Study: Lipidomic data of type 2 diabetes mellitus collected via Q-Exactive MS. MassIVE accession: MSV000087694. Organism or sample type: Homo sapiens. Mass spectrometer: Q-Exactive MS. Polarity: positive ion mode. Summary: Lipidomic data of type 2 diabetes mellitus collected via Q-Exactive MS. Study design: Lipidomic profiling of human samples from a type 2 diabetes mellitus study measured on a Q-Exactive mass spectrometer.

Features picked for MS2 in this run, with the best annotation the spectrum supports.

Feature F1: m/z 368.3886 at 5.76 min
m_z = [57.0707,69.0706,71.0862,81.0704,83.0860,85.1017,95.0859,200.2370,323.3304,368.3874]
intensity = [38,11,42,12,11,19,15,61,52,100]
annotation = ["C4H9+","C5H9+","C5H11+","C6H9+","C6H11+","C6H13+","C7H11+","C13H30N+","","C24H50NO+ precursor"]
Call: Composition C24H50NO+; not identified further.

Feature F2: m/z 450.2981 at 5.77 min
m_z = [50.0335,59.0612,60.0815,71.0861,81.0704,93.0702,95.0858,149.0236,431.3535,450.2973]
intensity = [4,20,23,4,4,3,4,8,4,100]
annotation = ["","","C3H10N+","C5H11+","C6H9+","C7H9+","C7H11+","C8H5O3+","","C27H41NNaO3+ precursor"]
Call: Composition C27H41NNaO3+; not identified further. Another ion of the same compound would help confirm this.

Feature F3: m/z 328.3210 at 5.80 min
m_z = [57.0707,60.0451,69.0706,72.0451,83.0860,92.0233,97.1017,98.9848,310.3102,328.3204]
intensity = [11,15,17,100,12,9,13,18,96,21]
annotation = ["C4H9+","C2H6NO+","C5H9+","C3H6NO+","C6H11+","","C7H13+","","","C20H42NO2+ precursor"]
Call: Ion C20H42NO2+, likely [M+H]+ of C20H41NO2; structure open.

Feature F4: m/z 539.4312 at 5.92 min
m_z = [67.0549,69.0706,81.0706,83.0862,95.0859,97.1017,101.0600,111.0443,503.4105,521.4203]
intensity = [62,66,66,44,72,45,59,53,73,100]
annotation = ["C5H7+","C5H9+","C6H9+","C6H11+","C7H11+","C7H13+","C5H9O2+","C6H7O2+","C32H55O4+ loss of 2 H2O","C32H57O5+ loss of H2O"]
Call: Precursor ion composition C32H59O6+; no structure assigned.

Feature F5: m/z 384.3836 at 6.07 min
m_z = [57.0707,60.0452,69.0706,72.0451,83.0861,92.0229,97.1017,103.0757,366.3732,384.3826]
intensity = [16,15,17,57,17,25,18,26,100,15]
annotation = ["C4H9+","C2H6NO+","C5H9+","C3H6NO+","C6H11+","","C7H13+","C5H11O2+","C24H48NO+ loss of H2O","C24H50NO2+ precursor"]
Call: Ion C24H50NO2+, likely [M+H]+ of C24H49NO2; structure open.

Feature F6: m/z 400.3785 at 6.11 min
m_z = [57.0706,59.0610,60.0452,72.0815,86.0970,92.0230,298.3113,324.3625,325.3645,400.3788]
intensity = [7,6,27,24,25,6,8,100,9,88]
annotation = ["C4H9+","","C2H6NO+","C4H10N+","C5H12N+","","C19H40NO+","C22H46N+ loss of C2H4O3","","C24H50NO3+ precursor"]
Call: Ion C24H50NO3+, likely [M+H]+ of C24H49NO3; structure open.

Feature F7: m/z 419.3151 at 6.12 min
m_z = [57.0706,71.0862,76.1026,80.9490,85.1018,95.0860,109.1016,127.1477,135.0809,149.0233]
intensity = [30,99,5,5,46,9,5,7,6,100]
annotation = ["C4H9+","C5H11+","","","C6H13+","C7H11+","C8H13+","C9H19+","C9H11O+","C8H5O3+"]
Call: Composition C26H43O4+; not identified further.

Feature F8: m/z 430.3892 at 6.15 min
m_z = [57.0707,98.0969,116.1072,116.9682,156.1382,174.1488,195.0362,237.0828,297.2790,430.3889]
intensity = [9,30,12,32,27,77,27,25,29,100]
annotation = ["C4H9+","C6H12N+","C6H14NO+","","C9H18NO+","C9H20NO2+","","","C19H37O2+","C25H52NO4+ precursor"]
Call: Ion C25H52NO4+, likely [M+H]+ of C25H51NO4; structure open. Class: Fatty Acyls.
Structure candidates for C25H51NO4 [M+H]+, most likely first: CCCCCCCCCCCCCCCC(=O)OC(C)CN(CC(C)O)CC(C)O (in silico) 0.19; none of these 0.81

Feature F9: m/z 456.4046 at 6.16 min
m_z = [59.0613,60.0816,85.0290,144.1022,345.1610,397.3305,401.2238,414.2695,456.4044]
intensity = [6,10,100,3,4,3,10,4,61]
annotation = ["","C3H10N+","C4H5O2+","","","","","","C27H54NO4+ precursor"]
Call: acylcarnitine; CAR 20:0; C27H53NO4; [M+H]+. Branching and the place of the chain on the backbone are not determined.

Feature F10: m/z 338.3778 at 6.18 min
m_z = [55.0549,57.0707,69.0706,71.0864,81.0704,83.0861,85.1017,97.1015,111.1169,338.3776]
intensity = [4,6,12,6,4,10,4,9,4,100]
annotation = ["C4H7+","C4H9+","C5H9+","C5H11+","C6H9+","C6H11+","C6H13+","C7H13+","C8H15+","C23H48N+ precursor"]
Call: Composition C23H48N+; not identified further. May be an in-source fragment.

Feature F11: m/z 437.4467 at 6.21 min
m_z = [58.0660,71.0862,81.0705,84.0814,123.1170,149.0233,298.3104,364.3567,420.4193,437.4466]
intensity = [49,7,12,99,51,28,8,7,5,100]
annotation = ["C3H8N+","C5H11+","C6H9+","C5H10N+","C9H15+","","C19H40NO+","","","C28H57N2O+ precursor"]
Call: Ion C28H57N2O+, likely [M+H]+ of C28H56N2O; structure open.
Structure candidates for C28H56N2O [M+H]+, most likely first: CCCCCCCCCCCCCCCCCCC(=O)NC1CC(C)(C)NC(C)(C)C1 (in silico) 0.19; none of these 0.81

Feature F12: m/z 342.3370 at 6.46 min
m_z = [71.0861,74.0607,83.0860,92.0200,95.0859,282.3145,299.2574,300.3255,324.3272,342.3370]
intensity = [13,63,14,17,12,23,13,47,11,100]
annotation = ["C5H11+","C3H8NO+","C6H11+","","C7H11+","","","","C21H42NO+ loss of H2O","C21H44NO2+ precursor"]
Call: Composition C21H44NO2+; not identified further.

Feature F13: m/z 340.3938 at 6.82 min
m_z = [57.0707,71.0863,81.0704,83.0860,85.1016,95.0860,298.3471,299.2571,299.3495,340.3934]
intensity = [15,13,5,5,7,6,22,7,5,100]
annotation = ["C4H9+","C5H11+","","C6H11+","C6H13+","","C20H44N+ loss of C3H6","","","C23H50N+ precursor"]
Call: Composition C23H50N+; not identified further.

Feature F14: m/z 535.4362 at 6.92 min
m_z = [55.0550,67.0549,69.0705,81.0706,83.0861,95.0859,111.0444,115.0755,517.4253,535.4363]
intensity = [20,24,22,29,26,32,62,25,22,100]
annotation = ["C4H7+","C5H7+","C5H9+","C6H9+","C6H11+","C7H11+","C6H7O2+","C6H11O2+","C33H57O4+ loss of H2O","C33H59O5+ precursor"]
Call: Precursor ion composition C33H59O5+; no structure assigned.

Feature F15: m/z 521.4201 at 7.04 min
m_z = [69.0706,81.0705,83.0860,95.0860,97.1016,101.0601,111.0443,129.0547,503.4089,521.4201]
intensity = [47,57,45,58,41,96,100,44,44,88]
annotation = ["C5H9+","C6H9+","C6H11+","C7H11+","C7H13+","C5H9O2+","C6H7O2+","C6H9O3+","","C32H57O5+ precursor"]
Call: Best ion formula, uncertain: C32H57O5+. Another ion of the same compound would help confirm this.

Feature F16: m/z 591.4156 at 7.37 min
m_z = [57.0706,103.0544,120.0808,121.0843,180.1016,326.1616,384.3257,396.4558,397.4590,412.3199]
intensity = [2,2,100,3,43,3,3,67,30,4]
annotation = ["","","C8H10N+","","C10H14NO2+","","","","",""]
Call: Ion C37H55N2O4+, likely [M+H]+ of C37H54N2O4; structure open. Class: Carboxylic acids and derivatives.
Structure candidates for C37H54N2O4 [M+H]+, most likely first: CCCCCCCCC=CCCCCCCCC(=O)NC(Cc1ccccc1)C(=O)NC(Cc1ccccc1)C(=O)OC (in silico) 0.17; none of these 0.83

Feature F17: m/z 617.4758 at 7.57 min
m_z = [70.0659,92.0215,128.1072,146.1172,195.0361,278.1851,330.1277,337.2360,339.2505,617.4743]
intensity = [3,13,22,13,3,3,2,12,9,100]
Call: Unassigned.

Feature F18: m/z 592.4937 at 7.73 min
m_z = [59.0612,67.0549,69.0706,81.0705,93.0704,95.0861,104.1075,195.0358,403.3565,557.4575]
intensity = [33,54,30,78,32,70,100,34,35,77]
annotation = ["","C5H7+","C5H9+","C6H9+","C7H9+","C7H11+","","","","C36H61O4+ loss of H2O + NH3"]
Call: Composition C36H66NO5+; not identified further.

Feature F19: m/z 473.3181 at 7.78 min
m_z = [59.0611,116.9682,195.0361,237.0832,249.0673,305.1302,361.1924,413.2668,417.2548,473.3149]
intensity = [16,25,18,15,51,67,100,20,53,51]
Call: No annotation.

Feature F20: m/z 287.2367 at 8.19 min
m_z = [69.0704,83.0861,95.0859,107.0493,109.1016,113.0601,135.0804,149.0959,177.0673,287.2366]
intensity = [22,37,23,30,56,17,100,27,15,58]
annotation = ["C5H9+","C6H11+","C7H11+","C7H7O+","C8H13+","","C9H11O+","C10H13O+","","C20H31O+ precursor"]
Call: Composition C20H31O+; not identified further.

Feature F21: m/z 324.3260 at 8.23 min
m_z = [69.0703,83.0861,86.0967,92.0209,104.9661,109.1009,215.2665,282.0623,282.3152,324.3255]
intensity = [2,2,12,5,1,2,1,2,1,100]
annotation = ["C5H9+","C6H11+","C5H12N+","","","C8H13+","","","","C21H42NO+ precursor"]
Call: Composition C21H42NO+; not identified further.
Structure candidates for C21H41NO [M+H]+, most likely first: 1-piperidin-1-ylhexadecan-1-one, CCCCCCCCCCCCCCCC(=O)N1CCCCC1 0.22; none of these 0.78

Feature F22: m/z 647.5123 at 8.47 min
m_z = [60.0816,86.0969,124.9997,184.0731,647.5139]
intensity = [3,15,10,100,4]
annotation = ["","C5H12N+","C2H6O4P+","C5H15NO4P+","C35H72N2O6P+ precursor"]
Call: Ion C35H72N2O6P+, likely [M+H]+ of C35H71N2O6P; structure open.

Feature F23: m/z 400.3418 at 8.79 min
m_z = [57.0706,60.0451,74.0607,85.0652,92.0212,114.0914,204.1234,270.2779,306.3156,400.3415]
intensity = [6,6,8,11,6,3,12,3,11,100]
annotation = ["C4H9+","C2H6NO+","C3H8NO+","C5H9O+","","C6H12NO+","C9H18NO4+","","C21H40N+ loss of C2H6O4","C23H46NO4+ precursor"]
Call: Composition C23H46NO4+; not identified further.

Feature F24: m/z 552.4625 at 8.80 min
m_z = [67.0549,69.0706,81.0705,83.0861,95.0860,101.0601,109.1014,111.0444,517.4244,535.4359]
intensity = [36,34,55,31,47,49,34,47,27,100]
annotation = ["C5H7+","C5H9+","C6H9+","C6H11+","C7H11+","C5H9O2+","C8H13+","C6H7O2+","","C33H59O5+ loss of NH3"]
Call: Best ion formula, uncertain: C33H62NO5+.

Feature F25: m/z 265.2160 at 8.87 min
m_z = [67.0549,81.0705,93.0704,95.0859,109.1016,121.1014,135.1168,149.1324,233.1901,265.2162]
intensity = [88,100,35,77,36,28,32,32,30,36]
annotation = ["C5H7+","C6H9+","C7H9+","C7H11+","C8H13+","C9H13+","C10H15+","C11H17+","C16H25O+ loss of CH4O","C17H29O2+ precursor"]
Call: Composition C17H29O2+; not identified further.

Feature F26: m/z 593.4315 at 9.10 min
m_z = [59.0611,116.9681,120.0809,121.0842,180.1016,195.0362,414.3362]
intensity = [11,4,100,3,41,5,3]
annotation = ["C2H7N2+","","C8H10N+","","C10H14NO2+","",""]
Call: Ion C37H57N2O4+, likely [M+H]+ of C37H56N2O4; structure open.
Structure candidates for C37H56N2O4 [M+H]+, most likely first: CCCCCCCCCCCCCCCCCC(=O)NC(Cc1ccccc1)C(=O)NC(Cc1ccccc1)C(=O)OC (in silico) 0.15; none of these 0.85

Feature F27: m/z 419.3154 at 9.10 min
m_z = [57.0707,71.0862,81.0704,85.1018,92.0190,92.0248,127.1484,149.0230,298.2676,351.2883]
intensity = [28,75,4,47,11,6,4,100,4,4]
annotation = ["C4H9+","C5H11+","","C6H13+","","","C9H19+","C8H5O3+","",""]
Call: Composition C26H43O4+; not identified further. Another ion of the same compound would help confirm this.

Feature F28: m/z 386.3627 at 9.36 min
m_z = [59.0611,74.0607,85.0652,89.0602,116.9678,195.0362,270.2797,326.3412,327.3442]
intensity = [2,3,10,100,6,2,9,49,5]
annotation = ["","","C5H9O+","","","","C17H36NO+","",""]
Call: Composition C23H48NO3+; not identified further.

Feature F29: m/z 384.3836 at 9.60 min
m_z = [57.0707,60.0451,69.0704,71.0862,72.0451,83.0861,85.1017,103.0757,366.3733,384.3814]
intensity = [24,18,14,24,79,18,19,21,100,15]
annotation = ["C4H9+","C2H6NO+","C5H9+","C5H11+","C3H6NO+","C6H11+","C6H13+","C5H11O2+","C24H48NO+ loss of H2O","C24H50NO2+ precursor"]
Call: Ion C24H50NO2+, likely [M+H]+ of C24H49NO2; structure open.

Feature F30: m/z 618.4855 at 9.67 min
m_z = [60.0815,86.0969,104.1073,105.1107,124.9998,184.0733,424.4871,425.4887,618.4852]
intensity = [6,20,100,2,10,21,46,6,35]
annotation = ["C3H10N+","C5H12N+","C5H14NO+","","C2H6O4P+","C5H15NO4P+","","","C34H69NO6P+ precursor"]
Call: Composition C34H69NO6P+; not identified further.
